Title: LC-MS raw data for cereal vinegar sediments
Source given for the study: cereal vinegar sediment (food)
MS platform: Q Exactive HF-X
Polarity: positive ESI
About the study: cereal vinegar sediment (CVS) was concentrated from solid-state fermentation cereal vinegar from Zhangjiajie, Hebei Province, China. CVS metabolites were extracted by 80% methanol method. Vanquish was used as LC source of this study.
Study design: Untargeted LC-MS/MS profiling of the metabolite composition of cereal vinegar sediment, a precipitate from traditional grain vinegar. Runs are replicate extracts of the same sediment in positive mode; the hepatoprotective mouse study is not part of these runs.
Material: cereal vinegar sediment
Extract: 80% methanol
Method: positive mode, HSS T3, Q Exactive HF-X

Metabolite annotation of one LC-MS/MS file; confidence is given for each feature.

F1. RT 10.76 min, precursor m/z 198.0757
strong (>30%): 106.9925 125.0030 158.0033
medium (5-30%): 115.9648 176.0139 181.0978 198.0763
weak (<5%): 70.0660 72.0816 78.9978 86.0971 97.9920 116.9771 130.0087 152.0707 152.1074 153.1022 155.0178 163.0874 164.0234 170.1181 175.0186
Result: Not annotated.

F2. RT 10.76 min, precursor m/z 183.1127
strong (>30%): 165.1027 [C9H13N2O+] 183.1132 [C9H15N2O2+ precursor]
medium (5-30%): 123.0922 [C7H11N2+] 135.0921 [C8H11N2+]
weak (<5%): 72.9379 81.0340 97.9692 113.9642 118.9679 121.0765 123.0443 139.0870 [C7H11N2O+] 141.9590 147.0922 166.1058
Result: The ion is C9H15N2O2+. Estimated probability 0.99.

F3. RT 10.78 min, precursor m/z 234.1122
strong (>30%): 109.0290 [C6H5O2+] 153.0187
medium (5-30%): 86.0972 [C5H12N+] 105.0706 [C8H9+] 193.0501 217.0504 234.1134 [C13H16NO3+ precursor]
weak (<5%): 81.0343 95.0134 112.0765 121.0652 125.0599 165.0556 171.0294 173.0599 188.0711 188.1082 189.0561 216.0648 216.1025 [C13H14NO2+] 216.1238 216.1596
Result: The ion is C13H16NO3+. Estimated probability 0.98.

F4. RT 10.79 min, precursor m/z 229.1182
strong (>30%): 151.0870 [C8H11N2O+] 193.0979 [C10H13N2O2+] 229.1193 [C10H17N2O4+ precursor]
medium (5-30%): 70.0659 [C4H8N+] 86.0606 [C4H8NO+] 98.0609 [C5H8NO+] 134.0969 [C9H12N+] 135.0923 [C8H11N2+] 139.0872 [C7H11N2O+] 149.0711 [C8H9N2O+] 165.1034 [C9H13N2O+] 172.0841 175.0877 [C10H11N2O+] 181.0972 [C9H13N2O2+] 183.0822 186.0916 194.0813 [C10H12NO3+] 211.0755 211.1103
weak (<5%): 86.0971 [C5H12N+] 183.1148 201.1381
Result: C10H17N2O4+; most likely C10H16N2O4 as [M+H]+. No structure assigned. Likely class: Diazines. Estimated probability 0.97.

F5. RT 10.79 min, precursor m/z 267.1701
strong (>30%): 177.1028 [C10H13N2O+] 195.1132 [C10H15N2O2+] 267.1711 [C14H23N2O3+ precursor]
medium (5-30%): 135.0920 [C8H11N2+] 149.1077 [C9H13N2+]
weak (<5%): 123.0920 137.1079 147.0921 149.0715 151.0870 161.1070 165.1029 178.1063 193.0976 196.1164 211.1806 221.1658 239.1765 252.1482
Result: C14H23N2O3+; most likely C14H22N2O3 as [M+H]+. No structure assigned. Estimated probability 0.86.

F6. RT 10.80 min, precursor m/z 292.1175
strong (>30%): 125.0238 [C6H5O3+] 214.0873 [C13H12NO2+] 246.1132 [C14H16NO3+]
medium (5-30%): 81.0345 [C5H5O+] 122.0970 [C8H12N+] 124.0400 [C6H6NO2+] 158.0609 [C10H8NO+] 163.0761 [C10H11O2+] 177.0553 [C10H9O3+] 178.0873 [C10H12NO2+] 186.0551 [C11H8NO2+] 228.1043 244.0977 [C14H14NO3+] 247.1173 256.0970 265.0874 274.0788 274.1093 [C15H16NO4+] 274.1426 292.1205 [C15H18NO5+ precursor]
weak (<5%): 151.0766 [C9H11O2+] 186.0918 [C12H12NO+]
Result: C15H18NO5+; most likely C15H17NO5 as [M+H]+. No structure assigned. Estimated probability 0.85.

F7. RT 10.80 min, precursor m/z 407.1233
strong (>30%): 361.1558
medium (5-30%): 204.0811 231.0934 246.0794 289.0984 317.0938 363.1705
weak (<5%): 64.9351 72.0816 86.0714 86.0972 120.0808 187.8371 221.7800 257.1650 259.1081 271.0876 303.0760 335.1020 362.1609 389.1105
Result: No annotation.

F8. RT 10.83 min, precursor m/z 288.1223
strong (>30%): 288.1237 [C16H18NO4+ precursor]
medium (5-30%): 81.0342 [C5H5O+] 108.0446 [C6H6NO+] 140.0348 [C6H6NO3+] 163.0758 [C10H11O2+] 202.0869 [C12H12NO2+] 220.0975 [C12H14NO3+] 228.1026 [C14H14NO2+] 242.1181 [C15H16NO2+] 260.1282 270.0773 270.1129 [C16H16NO3+]
weak (<5%): 86.0971 [C5H12N+] 95.0494 [C6H7O+] 126.0557 [C6H8NO2+] 151.0392 [C8H7O3+] 176.0708 [C10H10NO2+] 214.1238 [C14H16NO+] 215.0717 [C13H11O3+] 242.0831 [C14H12NO3+] 246.1128 [C14H16NO3+] 261.1604
Result: Ion formula probably C16H18NO4+. Estimated probability 0.82.

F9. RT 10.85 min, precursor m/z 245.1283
strong (>30%): 70.0659 [C4H8N+] 120.0813 [C8H10N+] 200.1075 [C13H14NO+] 245.1293 [C14H17N2O2+ precursor]
medium (5-30%): 86.0972 [C5H12N+] 98.0608 [C5H8NO+] 98.0971 [C6H12N+] 217.1348 [C13H17N2O+]
weak (<5%): 81.0343 121.0848 126.0920 131.0497 132.0813 143.0859 154.0741 161.0605 163.0756 171.0810 172.1125 188.1445 203.0707 228.1025
Result: The ion is C14H17N2O2+. Estimated probability 1.00.

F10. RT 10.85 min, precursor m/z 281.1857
strong (>30%): 177.1030 [C10H13N2O+] 195.1135 [C10H15N2O2+] 281.1866 [C15H25N2O3+ precursor]
medium (5-30%): 70.0657 [C4H8N+] 156.1387 [C9H18NO+] 164.1074 [C10H14NO+] 166.1228 [C10H16NO+] 193.1707 [C12H21N2+] 221.1283 237.1240 [C12H17N2O3+]
weak (<5%): 81.0340 109.0289 [C6H5O2+] 135.0920 147.0924 [C9H11N2+] 149.1078 [C9H13N2+] 168.0662 196.1161 235.0763 235.1817 253.0876 263.1398 263.1735
Result: The ion is C15H25N2O3+. Estimated probability 0.96.

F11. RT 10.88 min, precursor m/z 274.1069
strong (>30%): 126.0555 [C6H8NO2+] 131.0496 [C9H7O+] 228.1026 [C14H14NO2+] 256.0970 274.1081 [C15H16NO4+ precursor]
medium (5-30%): 103.0549 [C8H7+] 107.0499 [C7H7O+] 149.0599 [C9H9O2+] 163.0758 [C10H11O2+] 178.0867 [C10H12NO2+] 232.0977 [C13H14NO3+] 233.0801 246.1131 [C14H16NO3+] 246.1703 257.1283
weak (<5%): 81.0340 [C5H5O+] 86.0971 120.0809 [C8H10N+] 137.1073 186.0552 [C11H8NO2+] 210.0924 [C14H12NO+] 214.0867 [C13H12NO2+]
Result: C15H16NO4+; most likely C15H15NO4 as [M+H]+. No structure assigned. Estimated probability 0.95.

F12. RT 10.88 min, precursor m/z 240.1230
strong (>30%): 194.1182 [C11H16NO2+] 240.1242 [C12H18NO4+ precursor]
medium (5-30%): 126.0554 [C6H8NO2+] 136.1125 [C9H14N+] 182.1183 [C10H16NO2+] 212.1843 217.0654 222.1137 [C12H16NO3+]
weak (<5%): 81.0343 [C5H5O+] 86.0970 [C5H12N+] 98.0971 [C6H12N+] 137.0966 [C9H13O+] 138.0556 [C7H8NO2+] 140.0347 [C6H6NO3+] 188.0659 194.0823 [C10H12NO3+] 197.0702 199.0556 212.0710 212.1080 213.0557 235.0768
Result: C12H18NO4+; most likely C12H17NO4 as [M+H]+. No structure assigned. Estimated probability 0.95.
